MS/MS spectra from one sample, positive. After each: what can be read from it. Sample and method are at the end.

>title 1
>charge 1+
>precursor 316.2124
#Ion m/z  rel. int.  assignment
81.0703  27
95.0857  26
107.0858  65  C8H11+
109.1012  21
111.0442  43  C6H7O2+
125.0601  22
137.0599  419  C8H9O2+
161.0963  22
175.1484  41  C13H19+
185.1329  55  C14H17+
203.1433  85  C14H19O+
213.1278  55  C15H17O+
218.1909  38
221.1540  64  C14H21O2+
231.1387  51  C15H19O2+
249.1490  366  C15H21O3+
267.1596  999  C15H23O4+
270.0910  24
271.0994  22
298.0872  46
$$$$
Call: Ion C16H30NO5+, likely [M+NH4]+ of C16H26O5; structure open. Estimated probability 0.98. It comes off at 252 s.
Chance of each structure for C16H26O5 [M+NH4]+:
10% 9-(2-methoxy-3,4-dimethyl-5-oxofuran-2-yl)nonanoic acid, COC1(CCCCCCCCC(=O)O)OC(=O)C(C)=C1C (in silico)
90% none of these

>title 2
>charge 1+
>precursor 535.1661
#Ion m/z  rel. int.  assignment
107.0495  64  C7H7O+
274.0870  69  C18H12NO2+
295.0868  56  C20H11N2O+
361.1342  161  C25H17N2O+
362.1166  79  C25H16NO2+
373.1123  57
384.1266  55
385.1344  305  C27H17N2O+
389.1276  72  C26H17N2O2+
390.1130  685  C26H16NO3+
395.1189  150  C28H15N2O+
396.1261  86
401.1289  119  C27H17N2O2+
411.1132  118  C28H15N2O2+
412.1217  148  C28H16N2O2+•
413.1294  999  C28H17N2O2+
429.1243  384  C28H17N2O3+
441.1244  679  C29H17N2O3+
479.1759  313  C33H23N2O2+
489.1570  60
507.1710  819  C34H23N2O3+
535.1656  647  C35H23N2O4+ precursor
$$$$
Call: Ion C35H23N2O4+, likely [M+H]+ of C35H22N2O4; structure open. Estimated probability 0.94. It comes off at 261 s.
Chance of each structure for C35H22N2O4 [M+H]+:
14% O=C1C(=Cc2ccc(O)cc2)c2[nH]c3ccccc3c2C1=C1C(=O)C(c2ccc(O)cc2)c2[nH]c3ccccc3c21 (in silico)
86% none of these

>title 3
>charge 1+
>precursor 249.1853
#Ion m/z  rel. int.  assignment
79.0546  663  C6H7+
81.0702  400  C6H9+
91.0543  334  C7H7+
93.0701  999  C7H9+
95.0856  392  C7H11+
105.0700  433  C8H9+
107.0857  535  C8H11+
109.1014  165  C8H13+
119.0857  411  C9H11+
121.1013  587  C9H13+
131.0857  172  C10H11+
133.1013  561  C10H13+
135.1170  645  C10H15+
147.1171  571  C11H15+
149.1327  184  C11H17+
161.0961  165  C11H13O+
171.1171  182  C13H15+
189.1639  257  C14H21+
193.1229  152  C12H17O2+
213.1641  154  C16H21+
231.1746  194  C16H23O+
249.1853  929  C16H25O2+ precursor
$$$$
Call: Ion formula C16H25O2+; adduct and structure open. Estimated probability 1.00. It comes off at 262 s.

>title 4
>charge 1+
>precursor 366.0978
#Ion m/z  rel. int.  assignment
121.0285  63  C7H5O2+
162.0560  26
167.0706  55
186.0554  21
206.0969  21
216.0809  39
217.0890  24
219.0672  31
233.0836  55
234.0917  92  C16H12NO+
244.0766  33
246.0549  30
248.0710  155  C16H10NO2+
249.0789  37
250.0867  21
262.0866  240  C17H12NO2+
264.0660  30
278.0817  115  C17H12NO3+
292.0607  44  C17H10NO4+
306.0766  999  C18H12NO4+
338.1022  23
366.0979  669  C20H16NO6+ precursor
$$$$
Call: Tentative composition C20H16NO6+. Estimated probability 0.86. It comes off at 246 s.

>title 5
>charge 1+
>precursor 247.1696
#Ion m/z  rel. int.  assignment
79.0545  158  C6H7+
81.0702  250  C6H9+
91.0544  364  C7H7+
93.0701  366  C7H9+
95.0857  515  C7H11+
105.0701  429  C8H9+
117.0700  294  C9H9+
119.0857  514  C9H11+
131.0857  474  C10H11+
133.1013  349  C10H13+
141.0699  183
145.1013  546  C11H13+
147.0807  143  C10H11O+
159.0807  179  C11H11O+
159.1171  243  C12H15+
169.1015  487  C13H13+
185.1328  249  C14H17+
187.1122  321  C13H15O+
187.1483  999  C14H19+
211.1484  415  C16H19+
229.1592  510  C16H21O+
247.1697  966  C16H23O2+ precursor
$$$$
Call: Ion formula C16H23O2+; adduct and structure open. Estimated probability 1.00. It comes off at 254 s.

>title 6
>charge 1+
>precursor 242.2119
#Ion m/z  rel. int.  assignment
81.0701  118  C6H9+
83.0859  94  C6H11+
93.0700  88  C7H9+
95.0857  175  C7H11+
97.1013  43  C7H13+
107.0857  30  C8H11+
109.1014  142  C8H13+
111.0807  28  C7H11O+
119.0857  39  C9H11+
121.1012  25  C9H13+
123.1170  32  C9H15+
131.9740  24
133.1014  73  C10H13+
147.1169  66  C11H15+
159.9692  49
175.1484  119  C13H19+
177.9801  35
192.1745  25  C13H22N+
193.1593  55  C13H21O+
210.1856  273  C13H24NO+
225.1851  107  C14H25O2+
242.2119  999  C14H28NO2+ precursor
$$$$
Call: Ion formula C14H28NO2+; adduct and structure open. Estimated probability 1.00. It comes off at 257 s.

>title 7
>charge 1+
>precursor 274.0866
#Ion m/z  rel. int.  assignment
88.0758  10
95.0494  6
105.0337  79  C7H5O+
106.0864  7
144.0446  19  C9H6NO+
168.0446  36  C11H6NO+
217.0890  28  C16H11N+•
218.0967  64  C16H12N+
228.0809  23  C17H10N+
245.0836  6
246.0917  183  C17H12NO+
256.0760  47  C18H10NO+
256.2638  8
274.0866  999  C18H12NO2+ precursor
$$$$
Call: Ion formula C18H12NO2+; adduct and structure open. Estimated probability 1.00. It comes off at 252 s.

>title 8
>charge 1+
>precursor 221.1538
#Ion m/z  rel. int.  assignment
81.0702  121  C6H9+
90.9768  38
93.0701  41  C7H9+
95.0856  63  C7H11+
107.0858  33
109.0650  98  C7H9O+
109.1014  53  C8H13+
111.0442  133  C6H7O2+
119.0857  53  C9H11+
125.0598  34
133.1013  56  C10H13+
135.0807  33
137.0599  999  C8H9O2+
147.1170  62  C11H15+
149.0966  34
151.0755  41  C9H11O2+
161.0964  136  C11H13O+
175.1484  200  C13H19+
185.1328  50  C14H17+
193.1590  50  C13H21O+
203.1434  164  C14H19O+
221.1541  116  C14H21O2+ precursor
$$$$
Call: Ion formula C14H21O2+; adduct and structure open. Estimated probability 1.00. It comes off at 249 s.

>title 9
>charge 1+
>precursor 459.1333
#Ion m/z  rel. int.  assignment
89.0388  25
144.0446  999  C9H6NO+
258.0914  25
295.0873  32
314.0817  562
325.0978  26
337.0953  35
375.1464  29
385.1344  157
389.1291  77
395.1183  55  C21H12FN8+
396.1265  64
402.1324  39
403.1413  58
412.1207  63
413.1290  415  C21H14FN8O+
414.1330  32
415.1414  26
430.1275  92
431.1364  320  C21H16FN8O2+
441.1240  731  C22H14FN8O2+
459.1336  305  C22H16FN8O3+ precursor
$$$$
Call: Precursor ion composition C22H16FN8O3+; no structure assigned. It comes off at 251 s.

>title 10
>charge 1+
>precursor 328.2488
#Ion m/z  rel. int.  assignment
79.0545  290  C6H7+
81.0702  563  C6H9+
91.0544  306  C7H7+
93.0700  405  C7H9+
95.0857  376  C7H11+
97.0650  205  C6H9O+
105.0701  347  C8H9+
107.0857  360  C8H11+
109.1014  224  C8H13+
117.0701  188  C9H9+
119.0857  391  C9H11+
121.1013  370  C9H13+
131.0858  275  C10H11+
133.1014  428  C10H13+
135.1170  320  C10H15+
145.1014  227  C11H13+
147.1169  312  C11H15+
149.0964  234  C10H13O+
159.1170  232  C12H15+
257.1902  236  C18H25O+
275.2008  999  C18H27O2+
293.2113  496  C18H29O3+
$$$$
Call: Ion formula C18H34NO4+; adduct and structure open. Estimated probability 1.00. It comes off at 260 s.

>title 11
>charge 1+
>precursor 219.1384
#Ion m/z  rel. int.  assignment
79.0546  200  C6H7+
81.0701  225  C6H9+
91.0544  620  C7H7+
93.0700  166  C7H9+
105.0701  244  C8H9+
117.0699  353  C9H9+
119.0856  211  C9H11+
121.0651  142  C8H9O+
123.0805  159  C8H11O+
129.0698  121  C10H9+
131.0857  333  C10H11+
135.0805  288  C9H11O+
141.0702  362  C11H9+
145.1013  217  C11H13+
155.0857  184  C12H11+
157.1015  288  C12H13+
159.1171  550  C12H15+
173.0964  158  C12H13O+
173.1327  371  C13H17+
183.1173  550  C14H15+
201.1279  598  C14H17O+
219.1384  999  C14H19O2+ precursor
$$$$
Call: Ion formula C14H19O2+; adduct and structure open. Estimated probability 1.00. It comes off at 263 s.

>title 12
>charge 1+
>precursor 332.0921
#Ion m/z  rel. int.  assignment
105.0337  15
149.0599  144
244.0757  16
246.0920  102  C17H12NO+
261.0788  135  C17H11NO2+•
272.0716  85  C18H10NO2+
273.0790  162  C18H11NO2+•
274.0862  34  C18H12NO2+
276.1026  48  C18H14NO2+
289.0733  70  C18H11NO3+•
290.0815  209  C18H12NO3+
304.0972  596  C19H14NO3+
332.0923  999  C20H14NO4+ precursor
$$$$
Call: Ion formula C20H14NO4+; adduct and structure open. Estimated probability 1.00. It comes off at 249 s.

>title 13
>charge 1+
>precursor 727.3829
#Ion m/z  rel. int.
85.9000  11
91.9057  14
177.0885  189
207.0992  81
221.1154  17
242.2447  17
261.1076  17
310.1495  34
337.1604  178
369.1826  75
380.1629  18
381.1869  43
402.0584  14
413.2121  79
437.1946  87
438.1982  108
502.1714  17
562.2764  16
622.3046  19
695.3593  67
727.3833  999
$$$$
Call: No confident match or formula. It comes off at 266 s.

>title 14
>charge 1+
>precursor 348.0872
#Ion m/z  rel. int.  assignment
232.0759  30
249.0790  33
260.0710  657  C17H10NO2+
277.0737  283  C17H11NO3+•
288.0658  109  C18H10NO3+
292.0972  463  C18H14NO3+
306.0764  203  C18H12NO4+
320.0921  999  C19H14NO4+
348.0872  497  C20H14NO5+ precursor
$$$$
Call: Tentative composition C20H14NO5+. Estimated probability 0.57. It comes off at 247 s.

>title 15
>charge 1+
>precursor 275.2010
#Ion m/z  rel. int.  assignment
93.0700  145  C7H9+
95.0856  158  C7H11+
105.0701  154  C8H9+
107.0857  220  C8H11+
109.0649  175  C7H9O+
111.0806  197  C7H11O+
119.0857  297  C9H11+
121.1013  348  C9H13+
131.0857  318  C10H11+
133.1013  296  C10H13+
135.0805  410  C9H11O+
145.1013  314  C11H13+
157.1014  397  C12H13+
159.1171  464  C12H15+
171.1171  188  C13H15+
173.1327  999  C13H17+
177.1275  142  C12H17O+
183.1170  208
199.1483  297  C15H19+
201.1275  170  C14H17O+
257.1904  231  C18H25O+
275.2007  140  C18H27O2+ precursor
$$$$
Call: Ion formula C18H27O2+; adduct and structure open. Likely class: Prenol lipids. Estimated probability 1.00. It comes off at 256 s.

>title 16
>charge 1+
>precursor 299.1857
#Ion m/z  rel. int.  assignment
79.0545  31
81.0701  55  C6H9+
95.0856  32
107.0857  137  C8H11+
109.0650  32
109.1013  26
111.0442  105  C6H7O2+
119.0857  40  C9H11+
125.0598  54  C7H9O2+
135.0806  32
137.0599  999  C8H9O2+
149.0963  22
151.0756  34
161.0964  33
175.1484  70  C13H19+
185.1327  95  C14H17+
203.1434  136  C14H19O+
213.1277  110  C15H17O+
221.1540  90  C14H21O2+
231.1383  70  C15H19O2+
249.1489  567  C15H21O3+
267.1595  721  C15H23O4+
$$$$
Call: Ion C16H27O5+, likely [M+H]+ of C16H26O5; structure open. Estimated probability 0.97. It comes off at 251 s.
Chance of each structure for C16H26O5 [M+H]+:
13% 9-(2-methoxy-3,4-dimethyl-5-oxofuran-2-yl)nonanoic acid, COC1(CCCCCCCCC(=O)O)OC(=O)C(C)=C1C (in silico)
87% none of these

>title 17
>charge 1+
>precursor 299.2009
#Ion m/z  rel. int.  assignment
91.0543  130  C7H7+
95.0856  134  C7H11+
117.0701  181  C9H9+
129.0701  241  C10H9+
131.0855  158  C10H11+
133.1014  124  C10H13+
143.0859  205  C11H11+
145.1012  125  C11H13+
155.0859  122  C12H11+
157.1014  230  C12H13+
159.1171  132  C12H15+
169.1016  187  C13H13+
171.1172  324  C13H15+
183.1171  151  C14H15+
185.1326  145  C14H17+
187.1120  208  C13H15O+
197.1325  127  C15H17+
211.1125  143  C15H15O+
229.1229  225  C15H17O2+
263.1798  212  C20H23+
281.1901  275  C20H25O+
299.2010  999  C20H27O2+ precursor
$$$$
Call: Ion formula C20H27O2+; adduct and structure open. Estimated probability 1.00. It comes off at 263 s.

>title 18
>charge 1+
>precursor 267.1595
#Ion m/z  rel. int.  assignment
79.0545  35
81.0702  63  C6H9+
95.0857  31
107.0857  117  C8H11+
109.0649  42  C7H9O+
111.0442  102  C6H7O2+
119.0857  34
125.0599  45  C7H9O2+
135.0806  29
137.0599  999  C8H9O2+
149.0964  21
151.0756  37
161.0964  31
175.1484  60  C13H19+
185.1327  83  C14H17+
203.1434  113  C14H19O+
213.1277  87  C15H17O+
221.1540  56  C14H21O2+
231.1384  55  C15H19O2+
249.1490  364  C15H21O3+
267.1595  258  C15H23O4+ precursor
$$$$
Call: Ion formula C15H23O4+; adduct and structure open. Estimated probability 1.00. It comes off at 251 s.

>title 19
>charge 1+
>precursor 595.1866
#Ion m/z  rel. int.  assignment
121.0286  372  C7H5O2+
137.0599  999  C8H9O2+
144.0446  293  C9H6NO+
314.0816  183  C20H12NO3+
385.1345  89  C27H17N2O+
399.1132  131  C27H15N2O2+
401.1298  56  C27H17N2O2+
413.1291  210  C28H17N2O2+
415.1445  103  C28H19N2O2+
417.1239  114  C27H17N2O3+
425.1291  220  C29H17N2O2+
429.1241  139  C28H17N2O3+
430.1290  95  C25H20NO6+
431.1362  140  C25H21NO6+•
441.1241  438  C29H17N2O3+
443.1396  279  C29H19N2O3+
459.1335  468  C29H19N2O4+
507.1710  95  C34H23N2O3+
517.1553  102  C35H21N2O3+
535.1658  111  C35H23N2O4+
545.1504  62  C36H21N2O4+
563.1613  167  C36H23N2O5+
$$$$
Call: Ion C37H27N2O6+, likely [M+H]+ of C37H26N2O6; structure open. Likely class: Indoles and derivatives. Estimated probability 0.93. It comes off at 251 s.

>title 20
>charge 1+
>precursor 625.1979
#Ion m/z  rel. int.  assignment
121.0286  74  C7H5O2+
137.0599  354  C8H9O2+
274.0868  121  C18H12NO2+
360.1267  69
371.1181  69  C26H15N2O+
372.1260  82
375.1501  51  C26H19N2O+
388.1212  440  C26H16N2O2+•
390.1118  79  C26H16NO3+
403.1447  290  C27H19N2O2+
416.1153  61
431.1398  999  C28H19N2O3+
459.1333  58  C29H19N2O4+
477.1629  46
505.1531  68
506.1637  90
533.1515  116  C35H21N2O4+
534.1591  119  C35H22N2O4+•
537.1799  58  C35H25N2O4+
561.1464  59  C36H21N2O5+
565.1774  115  C36H25N2O5+
593.1715  442  C37H25N2O6+
$$$$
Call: Ion C38H29N2O7+, likely [M+H]+ of C38H28N2O7; structure open. Estimated probability 0.93. It comes off at 264 s.
Chance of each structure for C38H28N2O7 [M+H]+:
11% COC(c1ccc(O)cc1)C1(OC)C(=O)C(=C2C(=O)C(=Cc3ccc(O)cc3O)c3[nH]c4ccccc4c32)c2c1[nH]c1ccccc21 (in silico)
3% COC(c1ccc(O)cc1)C1(OC)C(=O)C(=C2C(=O)C(=Cc3ccc(O)c(O)c3)c3[nH]c4ccccc4c32)c2c1[nH]c1ccccc21 (in silico)
86% none of these

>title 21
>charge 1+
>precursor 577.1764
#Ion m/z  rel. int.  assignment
489.1601  30
490.1681  102  C34H22N2O2+•
506.1636  32
517.1550  90  C35H21N2O3+
518.1627  120  C35H22N2O3+•
533.1498  51  C35H21N2O4+
534.1580  999  C35H22N2O4+•
545.1498  94  C36H21N2O4+
546.1577  180  C36H22N2O4+•
549.1812  612  C36H25N2O4+
577.1761  613  C37H25N2O5+ precursor
$$$$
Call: Ion formula C37H25N2O5+; adduct and structure open. Another ion of the same compound would help confirm this. Estimated probability 0.92. It comes off at 263 s.

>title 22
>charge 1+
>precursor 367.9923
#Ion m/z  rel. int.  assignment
123.0808  5
144.0442  7  C9H6NO+
168.0445  74  C11H6NO+
198.9388  32  C7H4BrO2+
232.0761  7  C16H10NO+
233.0839  120  C16H11NO+•
260.0704  31  C17H10NO2+
261.0786  157  C17H11NO2+•
288.0664  41  C18H10NO3+
289.0740  41  C18H11NO3+•
308.0811  9
312.0024  13  C16H11BrNO+
321.9850  9
327.1559  5
327.1938  7
339.9966  45  C17H11BrNO2+
349.9811  42  C18H9BrNO2+
367.9922  999  C18H11BrNO3+ precursor
$$$$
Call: Ion C18H11BrNO3+, likely [M+H]+ of C18H10BrNO3; structure open. Estimated probability 1.00. It comes off at 247 s.
Chance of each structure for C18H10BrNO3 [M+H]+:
18% 3-[(6-bromo-4-oxochromen-3-yl)methylidene]-1H-indol-2-one, O=C1Nc2ccccc2C1=Cc1coc2ccc(Br)cc2c1=O
12% 5-bromo-2-(3-hydroxyquinolin-2-yl)indene-1,3-dione, O=C1c2ccc(Br)cc2C(=O)C1c1nc2ccccc2cc1O
3% C.I. Disperse Yellow 64, O=C1c2ccccc2C(=O)C1c1nc2ccccc2c(Br)c1O
67% none of these

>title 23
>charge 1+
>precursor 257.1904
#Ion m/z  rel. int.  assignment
95.0857  99  C7H11+
109.1014  68  C8H13+
119.0858  113  C9H11+
121.1013  180  C9H13+
131.0856  89  C10H11+
133.1012  100  C10H13+
135.0807  88  C9H11O+
137.0962  63  C9H13O+
145.1014  133  C11H13+
157.1016  185  C12H13+
159.1172  176  C12H15+
171.1169  132  C13H15+
173.1328  289  C13H17+
183.1169  127  C14H15+
187.1119  82  C13H15O+
197.1323  110  C15H17+
199.1486  275  C15H19+
201.1274  131  C14H17O+
213.1640  111  C16H21+
215.1798  102  C16H23+
239.1802  187  C18H23+
257.1905  999  C18H25O+ precursor
$$$$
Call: Ion formula C18H25O+; adduct and structure open. Likely class: Prenol lipids. Estimated probability 1.00. It comes off at 257 s.

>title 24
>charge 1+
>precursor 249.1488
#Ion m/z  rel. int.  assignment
79.0545  65  C6H7+
81.0702  112  C6H9+
95.0856  31
107.0857  133  C8H11+
109.0650  71  C7H9O+
111.0442  90  C6H7O2+
119.0857  36
125.0599  43  C7H9O2+
135.0806  40
137.0599  999  C8H9O2+
151.0756  36
161.0963  31
175.1483  42  C13H19+
185.1327  68  C14H17+
203.1434  60  C14H19O+
213.1277  49  C15H17O+
231.1385  25
249.1492  62  C15H21O3+ precursor
$$$$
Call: Ion formula C15H21O3+; adduct and structure open. Estimated probability 1.00. Co-elutes with scan 18, which gives this ion as a fragment: possibly formed in the source. It comes off at 249 s.

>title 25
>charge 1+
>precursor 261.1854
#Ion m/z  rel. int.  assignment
81.0702  180  C6H9+
93.0701  99  C7H9+
95.0856  114  C7H11+
99.0441  78  C5H7O2+
101.0597  64  C5H9O2+
105.0701  422  C8H9+
107.0857  121  C8H11+
109.1012  75  C8H13+
119.0858  505  C9H11+
121.1014  316  C9H13+
133.1012  101  C10H13+
145.1014  224  C11H13+
147.1170  729  C11H15+
159.1169  109  C12H15+
161.1329  143  C12H17+
169.1013  114
183.1169  83  C14H15+
197.1324  60  C15H17+
201.1637  137  C15H21+
225.1642  174  C17H21+
243.1745  132  C17H23O+
261.1853  999  C17H25O2+ precursor
$$$$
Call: Ion formula C17H25O2+; adduct and structure open. Estimated probability 1.00. It comes off at 252 s.

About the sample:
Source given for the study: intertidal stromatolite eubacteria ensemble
Acquired on: Q Exactive
Preparation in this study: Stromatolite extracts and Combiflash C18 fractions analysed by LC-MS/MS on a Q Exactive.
Setting: intertidal pool
Dataset: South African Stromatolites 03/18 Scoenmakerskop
